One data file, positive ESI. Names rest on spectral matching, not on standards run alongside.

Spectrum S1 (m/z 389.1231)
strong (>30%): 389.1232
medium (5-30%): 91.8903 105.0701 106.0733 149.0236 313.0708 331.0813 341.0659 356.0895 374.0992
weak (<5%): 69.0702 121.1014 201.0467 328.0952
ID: Ion C20H21O8+, likely [M+H]+ of C20H20O8; structure open. Likely class: Flavonoids. tR 4.5 min.
Structure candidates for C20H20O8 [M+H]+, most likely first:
- Artemetin, COc1ccc(-c2oc3cc(OC)c(OC)c(O)c3c(=O)c2OC)cc1OC (7%)
- COc1ccccc1-c1oc2c(OC)c(O)c(OC)c(OC)c2c(=O)c1OC (5%)
- Umuhengerin, COc1cc(-c2cc(=O)c3c(O)c(OC)c(OC)cc3o2)cc(OC)c1OC (4%)
- COc1cc(OC)cc(-c2oc3cc(OC)c(O)c(OC)c3c(=O)c2OC)c1 (4%)
- something else (80%)
Assigned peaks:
- 69.0702 C5H9+
- 105.0701 C8H9+
- 121.1014 C9H13+
- 149.0236 C8H5O3+
- 313.0708 C17H13O6+
- 328.0952 C18H16O6+•
- 331.0813 C17H15O7+
- 341.0659 C18H13O7+
- 356.0895 C19H16O7+•
- 374.0992 C19H18O8+•
- 389.1232 C20H21O8+ (precursor)

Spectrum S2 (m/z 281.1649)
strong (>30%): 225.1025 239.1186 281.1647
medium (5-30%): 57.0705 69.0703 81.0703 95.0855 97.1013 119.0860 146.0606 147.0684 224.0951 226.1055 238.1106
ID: Composition C18H21N2O+; not identified further. tR 4.5 min.
Assigned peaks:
- 57.0705 C4H9+
- 69.0703 C5H9+
- 81.0703 C6H9+
- 95.0855 C7H11+
- 97.1013 C7H13+
- 119.0860 C9H11+
- 146.0606 C9H8NO+
- 147.0684 C9H9NO+•
- 224.0951 C14H12N2O+•
- 225.1025 C14H13N2O+
- 238.1106 C15H14N2O+•
- 239.1186 C15H15N2O+
- 281.1647 C18H21N2O+ (precursor)

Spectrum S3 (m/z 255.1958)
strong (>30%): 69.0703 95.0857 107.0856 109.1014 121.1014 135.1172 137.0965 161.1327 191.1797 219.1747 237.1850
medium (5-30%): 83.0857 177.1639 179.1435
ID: Composition C15H27O3+; not identified further. tR 4.6 min.
Assigned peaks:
- 69.0703 C5H9+
- 83.0857 C6H11+
- 95.0857 C7H11+
- 107.0856 C8H11+
- 109.1014 C8H13+
- 121.1014 C9H13+
- 135.1172 C10H15+
- 137.0965 C9H13O+
- 161.1327 C12H17+
- 177.1639 C13H21+
- 179.1435 C12H19O+
- 191.1797 C14H23+
- 219.1747 C15H23O+
- 237.1850 C15H25O2+

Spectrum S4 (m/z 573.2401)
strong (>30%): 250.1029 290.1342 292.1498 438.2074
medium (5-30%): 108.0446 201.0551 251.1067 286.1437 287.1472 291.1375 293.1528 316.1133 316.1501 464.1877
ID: Ion C33H34FN2O6+, likely [M+H]+ of C33H33FN2O6; structure open. tR 4.6 min.
Assigned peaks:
- 108.0446 C6H6NO+
- 250.1029 C17H13FN+
- 286.1437 C17H20NO3+
- 290.1342 C20H17FN+
- 292.1498 C20H19FN+
- 316.1501 C22H19FN+

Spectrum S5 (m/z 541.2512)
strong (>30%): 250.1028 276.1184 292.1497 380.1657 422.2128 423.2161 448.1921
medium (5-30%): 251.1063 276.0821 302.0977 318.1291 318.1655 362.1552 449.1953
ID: Composition C33H34FN2O4+; not identified further. Likely class: Pyrroles. tR 5.1 min.
Assigned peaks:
- 250.1028 C17H13FN+
- 276.1184 C19H15FN+
- 292.1497 C20H19FN+
- 318.1655 C22H21FN+

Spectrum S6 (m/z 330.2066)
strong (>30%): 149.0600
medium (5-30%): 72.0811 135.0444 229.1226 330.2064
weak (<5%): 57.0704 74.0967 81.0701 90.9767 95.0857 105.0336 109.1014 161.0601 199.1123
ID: Composition C20H28NO3+; not identified further. Likely class: Benzodioxoles. tR 5.3 min.
Assigned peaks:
- 72.0811 C4H10N+
- 74.0967 C4H12N+
- 95.0857 C7H11+
- 105.0336 C7H5O+
- 135.0444 C8H7O2+
- 149.0600 C9H9O2+
- 161.0601 C10H9O2+
- 229.1226 C15H17O2+
- 330.2064 C20H28NO3+ (precursor)

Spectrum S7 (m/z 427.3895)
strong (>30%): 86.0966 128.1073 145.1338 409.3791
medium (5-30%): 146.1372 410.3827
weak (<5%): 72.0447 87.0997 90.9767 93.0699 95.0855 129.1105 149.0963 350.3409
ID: Ion C25H51N2O3+, likely [M+H]+ of C25H50N2O3; structure open. tR 5.4 min.
Structure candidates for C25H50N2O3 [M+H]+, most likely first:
- CCCCCCC(O)CCCCCCCCCCC(=O)NCCCCCNC(C)=O (in silico) (13%)
- something else (87%)
Assigned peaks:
- 86.0966 C5H12N+
- 128.1073 C7H14NO+
- 145.1338 C7H17N2O+
- 409.3791 C25H49N2O2+

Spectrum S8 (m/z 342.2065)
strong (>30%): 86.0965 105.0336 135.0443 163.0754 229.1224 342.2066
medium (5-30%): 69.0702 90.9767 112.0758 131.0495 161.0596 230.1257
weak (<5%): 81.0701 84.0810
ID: Composition C21H28NO3+; not identified further. tR 5.5 min.
Assigned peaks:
- 69.0702 C5H9+
- 81.0701 C6H9+
- 86.0965 C5H12N+
- 105.0336 C7H5O+
- 112.0758 C6H10NO+
- 131.0495 C9H7O+
- 135.0443 C8H7O2+
- 161.0596 C10H9O2+
- 163.0754 C10H11O2+
- 229.1224 C15H17O2+
- 342.2066 C21H28NO3+ (precursor)

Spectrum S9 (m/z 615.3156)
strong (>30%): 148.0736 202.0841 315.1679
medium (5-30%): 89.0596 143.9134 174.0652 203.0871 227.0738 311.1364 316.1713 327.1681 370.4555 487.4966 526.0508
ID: Ion C33H44N4NaO6+, likely [M+Na]+ of C33H44N4O6; structure open. Likely class: Tetrapyrroles and derivatives. tR 5.7 min.
Structure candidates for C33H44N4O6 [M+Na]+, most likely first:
- C=CC1=C(C)C(Cc2[nH]c(CC3=C(CCC(=O)O)C(C)C(=CC4NC(=O)C(C)C4CC)N3)c(CCC(=O)O)c2C)NC1=O (14%)
- something else (86%)
Assigned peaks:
- 148.0736 C7H11NNaO+
- 202.0841 C10H13NNaO2+
- 315.1679 C16H24N2NaO3+
- 327.1681 C17H24N2NaO3+

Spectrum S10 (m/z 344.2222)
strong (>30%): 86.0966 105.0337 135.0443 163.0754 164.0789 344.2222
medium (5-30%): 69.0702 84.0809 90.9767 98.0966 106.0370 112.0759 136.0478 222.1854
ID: Tentative: Piperolein B (C21H29NO3, [M+H]+), O=C(CCCCCCC=Cc1ccc2c(c1)OCO2)N1CCCCC1, or a close isomer. tR 5.7 min.
Assigned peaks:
- 69.0702 C5H9+
- 84.0809 C5H10N+
- 86.0966 C5H12N+
- 98.0966 C6H12N+
- 112.0759 C6H10NO+
- 135.0443 C8H7O2+
- 163.0754 C10H11O2+
- 222.1854 C14H24NO+
- 344.2222 C21H30NO3+ (precursor)

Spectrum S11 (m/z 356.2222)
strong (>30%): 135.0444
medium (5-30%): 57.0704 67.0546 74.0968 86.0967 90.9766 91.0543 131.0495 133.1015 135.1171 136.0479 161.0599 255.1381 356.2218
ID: Composition C22H30NO3+; not identified further. Likely class: Benzodioxoles. tR 5.7 min.
Assigned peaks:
- 57.0704 C4H9+
- 67.0546 C5H7+
- 74.0968 C4H12N+
- 86.0967 C5H12N+
- 91.0543 C7H7+
- 131.0495 C9H7O+
- 133.1015 C10H13+
- 135.0444 C8H7O2+
- 135.1171 C10H15+
- 161.0599 C10H9O2+
- 255.1381 C17H19O2+
- 356.2218 C22H30NO3+ (precursor)

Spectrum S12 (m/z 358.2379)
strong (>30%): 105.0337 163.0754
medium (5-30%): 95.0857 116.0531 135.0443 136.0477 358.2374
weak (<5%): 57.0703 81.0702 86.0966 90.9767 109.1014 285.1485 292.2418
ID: Composition C22H32NO3+; not identified further. Likely class: Benzodioxoles. tR 5.8 min.
Assigned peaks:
- 95.0857 C7H11+
- 105.0337 C7H5O+
- 135.0443 C8H7O2+
- 163.0754 C10H11O2+
- 358.2374 C22H32NO3+ (precursor)

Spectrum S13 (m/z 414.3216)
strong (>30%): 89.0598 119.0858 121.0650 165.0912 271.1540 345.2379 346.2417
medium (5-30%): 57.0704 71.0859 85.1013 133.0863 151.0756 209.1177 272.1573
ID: Composition C23H44NO5+; not identified further. tR 5.9 min.
Assigned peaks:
- 57.0704 C4H9+
- 71.0859 C5H11+
- 85.1013 C6H13+
- 119.0858 C9H11+
- 121.0650 C8H9O+
- 151.0756 C9H11O2+
- 165.0912 C10H13O2+
- 209.1177 C12H17O3+
- 271.1540 C14H23O5+

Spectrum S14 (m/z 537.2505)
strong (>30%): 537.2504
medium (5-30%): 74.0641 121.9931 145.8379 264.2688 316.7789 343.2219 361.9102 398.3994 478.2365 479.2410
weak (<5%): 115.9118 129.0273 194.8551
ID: No annotation. tR 6.1 min.

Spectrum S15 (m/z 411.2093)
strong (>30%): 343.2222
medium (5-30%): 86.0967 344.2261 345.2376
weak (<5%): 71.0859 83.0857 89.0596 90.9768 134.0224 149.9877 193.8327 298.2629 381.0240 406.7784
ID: No confident match or formula. tR 6.2 min.

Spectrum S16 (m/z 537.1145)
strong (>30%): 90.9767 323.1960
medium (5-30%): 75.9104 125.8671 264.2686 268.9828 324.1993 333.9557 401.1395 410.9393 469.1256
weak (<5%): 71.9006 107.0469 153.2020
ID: Unassigned. tR 6.4 min.

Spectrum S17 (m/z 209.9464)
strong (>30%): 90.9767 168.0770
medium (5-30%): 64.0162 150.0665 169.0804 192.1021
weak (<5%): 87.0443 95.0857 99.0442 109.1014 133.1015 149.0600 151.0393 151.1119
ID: No annotation. tR 6.7 min.

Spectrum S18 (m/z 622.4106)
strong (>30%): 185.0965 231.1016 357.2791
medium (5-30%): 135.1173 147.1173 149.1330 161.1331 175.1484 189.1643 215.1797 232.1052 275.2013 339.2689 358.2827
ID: Ion C38H56NO6+, likely [M+NH4]+ of C38H52O6; structure open. Likely class: Steroids and steroid derivatives. tR 6.9 min.
Structure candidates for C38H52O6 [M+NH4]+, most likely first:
- COc1ccc2cc(C(C)C(=O)OC3CCC4(C)C(C3)CC(O)C3C4CCC4(C)C(C(C)CCC(=O)O)CCC34)ccc2c1 (in silico) (9%)
- COc1ccc2cc(C(C)C(=O)OC3CCC4(C)C(CCC5C4CC(O)C4(C)C(C(C)CCC(=O)O)CCC54)C3)ccc2c1 (in silico) (3%)
- something else (88%)
Assigned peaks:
- 135.1173 C10H15+
- 147.1173 C11H15+
- 149.1330 C11H17+
- 161.1331 C12H17+
- 175.1484 C13H19+
- 185.0965 C13H13O+
- 189.1643 C14H21+
- 215.1797 C16H23+
- 231.1016 C14H15O3+
- 275.2013 C18H27O2+
- 339.2689 C24H35O+
- 357.2791 C24H37O2+

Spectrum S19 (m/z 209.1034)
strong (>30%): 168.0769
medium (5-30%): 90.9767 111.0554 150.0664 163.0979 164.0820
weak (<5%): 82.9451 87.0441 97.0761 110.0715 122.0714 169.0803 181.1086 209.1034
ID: Composition C9H13N4O2+; not identified further. tR 7.1 min.
Assigned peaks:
- 111.0554 C5H7N2O+
- 150.0664 C7H8N3O+
- 163.0979 C8H11N4+
- 164.0820 C8H10N3O+
- 168.0769 C7H10N3O2+
- 209.1034 C9H13N4O2+ (precursor)

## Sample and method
Organism or sample type: Homo sapiens
Instrument: Q Exactive
Study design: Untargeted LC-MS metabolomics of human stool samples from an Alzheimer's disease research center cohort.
Material: stool
Study: U19 Stanford ADRC Samples
Keywords: metabolomics, stool samples
Repository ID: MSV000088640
